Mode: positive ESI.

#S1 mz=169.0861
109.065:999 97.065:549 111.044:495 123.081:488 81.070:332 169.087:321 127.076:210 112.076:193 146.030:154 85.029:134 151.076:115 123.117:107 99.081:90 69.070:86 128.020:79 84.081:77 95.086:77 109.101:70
The ion is C9H13O3+. Observed at 250 s.
Peak formulas, by exact mass: 169.087 = precursor | 151.076 = C9H11O2+ loss of H2O | 127.076 = C7H11O2+ loss of C2H2O | 123.081 = C8H11O+ loss of CH2O2 | 111.044 = C6H7O2+ loss of C3H6O | 109.065 = C7H9O+ loss of C2H4O2 | 99.081 = C6H11O+ loss of C3H2O2 | 97.065 = C6H9O+ loss of C3H4O2 | 95.086 = C7H11+ loss of C2H2O3 | 85.029 = C4H5O2+ loss of C5H8O | 81.070 = C6H9+ loss of C3H4O3 | 69.070 = C5H9+ loss of C4H4O3

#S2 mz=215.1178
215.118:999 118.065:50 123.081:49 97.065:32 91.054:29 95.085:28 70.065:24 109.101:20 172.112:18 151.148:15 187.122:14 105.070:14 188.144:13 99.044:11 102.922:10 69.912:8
Likely formula C13H14N2O ([M+H]+, ion C13H15N2O+). Observed at 253 s.
Peak formulas, by exact mass: 215.118 = precursor | 172.112 = C12H14N+ loss of HNCO | 123.081 = C8H11O+ loss of C5H4N2 | 118.065 = C8H8N+ loss of C5H7NO | 105.070 = C8H9+ loss of C5H6N2O | 97.065 = C6H9O+ loss of C7H6N2 | 95.085 = C7H11+ loss of C6H4N2O | 91.054 = C7H7+ loss of C6H8N2O | 70.065 = C4H8N+ loss of C9H7NO
Chance of each structure for C13H14N2O [M+H]+: 0.17 4-benzylidene-2-propan-2-yl-1H-imidazol-5-one, CC(C)C1=NC(=Cc2ccccc2)C(=O)N1 | 0.06 4-benzylidene-2-propyl-1H-imidazol-5-one, CCCC1=NC(=Cc2ccccc2)C(=O)N1 | 0.77 other

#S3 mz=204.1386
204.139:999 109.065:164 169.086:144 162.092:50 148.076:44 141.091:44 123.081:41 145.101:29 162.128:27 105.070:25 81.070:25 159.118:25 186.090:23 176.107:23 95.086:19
The ion is C13H18NO+. Observed at 254 s.
Peak formulas, by exact mass: 204.139 = precursor | 176.107 = C11H14NO+ loss of C2H4 | 162.128 = C11H16N+ loss of C2H2O | 162.092 = C10H12NO+ loss of C3H6 | 159.118 = C12H15+ loss of CH3NO | 148.076 = C9H10NO+ loss of C4H8 | 145.101 = C11H13+ loss of C2H5NO | 123.081 = C8H11O+ loss of C5H7N | 109.065 = C7H9O+ loss of C6H9N | 105.070 = C8H9+ loss of C5H9NO | 95.086 = C7H11+ loss of C6H7NO | 81.070 = C6H9+ loss of C7H9NO

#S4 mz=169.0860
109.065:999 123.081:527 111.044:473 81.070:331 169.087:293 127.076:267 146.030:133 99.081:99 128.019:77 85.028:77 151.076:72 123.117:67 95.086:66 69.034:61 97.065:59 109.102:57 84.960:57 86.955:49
The ion is C9H13O3+. Observed at 255 s.
Peak formulas, by exact mass: 169.087 = precursor | 151.076 = C9H11O2+ loss of H2O | 127.076 = C7H11O2+ loss of C2H2O | 123.081 = C8H11O+ loss of CH2O2 | 111.044 = C6H7O2+ loss of C3H6O | 109.065 = C7H9O+ loss of C2H4O2 | 99.081 = C6H11O+ loss of C3H2O2 | 97.065 = C6H9O+ loss of C3H4O2 | 95.086 = C7H11+ loss of C2H2O3 | 85.028 = C4H5O2+ loss of C5H8O | 81.070 = C6H9+ loss of C3H4O3 | 69.034 = C4H5O+ loss of C5H8O2

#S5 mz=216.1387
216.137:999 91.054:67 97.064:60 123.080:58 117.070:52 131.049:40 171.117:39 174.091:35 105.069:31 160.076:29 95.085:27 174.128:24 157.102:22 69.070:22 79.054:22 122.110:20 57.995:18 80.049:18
The ion is C14H18NO+. Observed at 258 s.
Peak formulas, by exact mass: 216.137 = precursor | 174.128 = C12H16N+ loss of C2H2O | 174.091 = C11H12NO+ loss of C3H6 | 171.117 = C13H15+ loss of CH3NO | 160.076 = C10H10NO+ loss of C4H8 | 157.102 = C12H13+ loss of C2H5NO | 131.049 = C9H7O+ loss of C5H11N | 123.080 = C8H11O+ loss of C6H7N | 117.070 = C9H9+ loss of C5H9NO | 105.069 = C8H9+ loss of C6H9NO | 97.064 = C6H9O+ loss of C8H9N | 95.085 = C7H11+ loss of C7H7NO | 91.054 = C7H7+ loss of C7H11NO | 80.049 = C5H6N+ loss of C9H12O | 79.054 = C6H7+ loss of C8H11NO | 69.070 = C5H9+ loss of C9H9NO

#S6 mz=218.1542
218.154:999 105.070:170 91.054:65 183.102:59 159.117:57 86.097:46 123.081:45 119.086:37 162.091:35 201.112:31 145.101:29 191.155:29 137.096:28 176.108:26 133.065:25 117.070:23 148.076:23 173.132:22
The ion is C14H20NO+. Observed at 259 s.
Peak formulas, by exact mass: 218.154 = precursor | 176.108 = C11H14NO+ loss of C3H6 | 173.132 = C13H17+ loss of CH3NO | 162.091 = C10H12NO+ loss of C4H8 | 159.117 = C12H15+ loss of C2H5NO | 148.076 = C9H10NO+ loss of C5H10 | 145.101 = C11H13+ loss of C3H7NO | 137.096 = C9H13O+ loss of C5H7N | 133.065 = C9H9O+ loss of C5H11N | 123.081 = C8H11O+ loss of C6H9N | 119.086 = C9H11+ loss of C5H9NO | 117.070 = C9H9+ loss of C5H11NO | 105.070 = C8H9+ loss of C6H11NO | 91.054 = C7H7+ loss of C7H13NO | 86.097 = C5H12N+ loss of C9H8O

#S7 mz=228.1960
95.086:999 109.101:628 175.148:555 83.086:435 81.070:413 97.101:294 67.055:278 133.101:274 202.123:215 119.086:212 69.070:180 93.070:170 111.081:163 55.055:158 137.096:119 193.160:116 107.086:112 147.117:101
The ion is C13H26NO2+. Observed at 260 s.
Peak formulas, by exact mass: 193.160 = C13H21O+ loss of H2O + NH3 | 175.148 = C13H19+ loss of 2 H2O + NH3 | 147.117 = C11H15+ loss of C2H11NO2 | 133.101 = C10H13+ loss of C3H13NO2 | 119.086 = C9H11+ loss of C4H15NO2 | 111.081 = C7H11O+ loss of C6H15NO | 109.101 = C8H13+ loss of C5H13NO2 | 107.086 = C8H11+ loss of C5H15NO2 | 97.101 = C7H13+ loss of C6H13NO2 | 95.086 = C7H11+ loss of C6H15NO2 | 93.070 = C7H9+ loss of C6H17NO2 | 83.086 = C6H11+ loss of C7H15NO2 | 81.070 = C6H9+ loss of C7H17NO2 | 69.070 = C5H9+ loss of C8H17NO2 | 67.055 = C5H7+ loss of C8H19NO2 | 55.055 = C4H7+ loss of C9H19NO2

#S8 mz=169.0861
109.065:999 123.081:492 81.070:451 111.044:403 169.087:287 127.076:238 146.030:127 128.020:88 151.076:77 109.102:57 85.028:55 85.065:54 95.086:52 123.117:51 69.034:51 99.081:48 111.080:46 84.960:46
The ion is C9H13O3+. Observed at 260 s.
Peak formulas, by exact mass: 169.087 = precursor | 151.076 = C9H11O2+ loss of H2O | 127.076 = C7H11O2+ loss of C2H2O | 123.081 = C8H11O+ loss of CH2O2 | 111.080 = C7H11O+ loss of C2H2O2 | 111.044 = C6H7O2+ loss of C3H6O | 109.065 = C7H9O+ loss of C2H4O2 | 99.081 = C6H11O+ loss of C3H2O2 | 95.086 = C7H11+ loss of C2H2O3 | 85.065 = C5H9O+ loss of C4H4O2 | 85.028 = C4H5O2+ loss of C5H8O | 81.070 = C6H9+ loss of C3H4O3 | 69.034 = C4H5O+ loss of C5H8O2

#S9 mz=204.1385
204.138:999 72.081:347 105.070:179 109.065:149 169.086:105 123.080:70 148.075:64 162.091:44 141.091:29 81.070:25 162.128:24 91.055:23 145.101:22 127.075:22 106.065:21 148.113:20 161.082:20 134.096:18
The ion is C13H18NO+. Observed at 261 s.
Peak formulas, by exact mass: 204.138 = precursor | 162.128 = C11H16N+ loss of C2H2O | 162.091 = C10H12NO+ loss of C3H6 | 148.113 = C10H14N+ loss of C3H4O | 148.075 = C9H10NO+ loss of C4H8 | 145.101 = C11H13+ loss of C2H5NO | 134.096 = C9H12N+ loss of C4H6O | 123.080 = C8H11O+ loss of C5H7N | 109.065 = C7H9O+ loss of C6H9N | 106.065 = C7H8N+ loss of C6H10O | 105.070 = C8H9+ loss of C5H9NO | 91.055 = C7H7+ loss of C6H11NO | 81.070 = C6H9+ loss of C7H9NO | 72.081 = C4H10N+ loss of C9H8O

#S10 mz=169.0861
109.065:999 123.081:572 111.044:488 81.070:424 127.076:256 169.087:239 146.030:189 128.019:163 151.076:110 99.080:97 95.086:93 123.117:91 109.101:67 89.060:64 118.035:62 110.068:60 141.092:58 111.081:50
Likely formula C9H12O3 ([M+H]+, ion C9H13O3+). Observed at 266 s.
Peak formulas, by exact mass: 169.087 = precursor | 151.076 = C9H11O2+ loss of H2O | 141.092 = C8H13O2+ loss of CO | 127.076 = C7H11O2+ loss of C2H2O | 123.081 = C8H11O+ loss of CH2O2 | 111.081 = C7H11O+ loss of C2H2O2 | 111.044 = C6H7O2+ loss of C3H6O | 109.065 = C7H9O+ loss of C2H4O2 | 99.080 = C6H11O+ loss of C3H2O2 | 95.086 = C7H11+ loss of C2H2O3 | 89.060 = C4H9O2+ loss of C5H4O | 81.070 = C6H9+ loss of C3H4O3
Chance of each structure for C9H12O3 [M+H]+: 0.08 3,5-dimethyl-5-(2-oxopropyl)furan-2-one, CC(=O)CC1(C)C=C(C)C(=O)O1 | 0.08 3-methyl-2-(3-oxobutyl)-2H-furan-5-one, CC(=O)CCC1OC(=O)C=C1C | 0.04 CC(=O)CC1(C)OC(C)=CC1=O (in silico) | 0.80 other

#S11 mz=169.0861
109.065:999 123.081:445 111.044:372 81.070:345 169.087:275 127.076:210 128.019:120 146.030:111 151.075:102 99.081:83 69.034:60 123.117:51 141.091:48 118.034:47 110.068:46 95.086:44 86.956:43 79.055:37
The ion is C9H13O3+. Observed at 273 s.
Peak formulas, by exact mass: 169.087 = precursor | 151.075 = C9H11O2+ loss of H2O | 141.091 = C8H13O2+ loss of CO | 127.076 = C7H11O2+ loss of C2H2O | 123.081 = C8H11O+ loss of CH2O2 | 111.044 = C6H7O2+ loss of C3H6O | 109.065 = C7H9O+ loss of C2H4O2 | 99.081 = C6H11O+ loss of C3H2O2 | 95.086 = C7H11+ loss of C2H2O3 | 81.070 = C6H9+ loss of C3H4O3 | 69.034 = C4H5O+ loss of C5H8O2

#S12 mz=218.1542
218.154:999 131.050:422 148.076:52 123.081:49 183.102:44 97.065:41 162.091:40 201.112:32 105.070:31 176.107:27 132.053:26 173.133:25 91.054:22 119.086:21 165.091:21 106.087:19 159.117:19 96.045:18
Likely formula C14H19NO ([M+H]+, ion C14H20NO+). Class: Cinnamic acids and derivatives. Observed at 273 s.
Peak formulas, by exact mass: 218.154 = precursor | 176.107 = C11H14NO+ loss of C3H6 | 173.133 = C13H17+ loss of CH3NO | 162.091 = C10H12NO+ loss of C4H8 | 159.117 = C12H15+ loss of C2H5NO | 148.076 = C9H10NO+ loss of C5H10 | 131.050 = C9H7O+ loss of C5H13N | 123.081 = C8H11O+ loss of C6H9N | 119.086 = C9H11+ loss of C5H9NO | 105.070 = C8H9+ loss of C6H11NO | 97.065 = C6H9O+ loss of C8H11N | 96.045 = C5H6NO+ loss of C9H14 | 91.054 = C7H7+ loss of C7H13NO
Chance of each structure for C14H19NO [M+H]+: 0.17 N-(2-methylbutyl)-3-phenylprop-2-enamide, CCC(C)CNC(=O)C=Cc1ccccc1 | 0.12 N-pentyl-3-phenylprop-2-enamide, CCCCCNC(=O)C=Cc1ccccc1 | 0.06 N-(3-methylbutyl)-3-phenylprop-2-enamide, CC(C)CCNC(=O)C=Cc1ccccc1 | 0.65 other

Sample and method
Organism or sample type: Homo sapiens
Acquired on: Q Exactive
Preparation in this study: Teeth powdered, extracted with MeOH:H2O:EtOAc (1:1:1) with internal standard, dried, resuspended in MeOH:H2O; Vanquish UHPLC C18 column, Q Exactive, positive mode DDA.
Treatment: hydrogen peroxide bleaching
Material: tooth crown (enamel and dentin)
Method: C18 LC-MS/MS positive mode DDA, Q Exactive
Project: phase 3 300 human teeth samples
Repository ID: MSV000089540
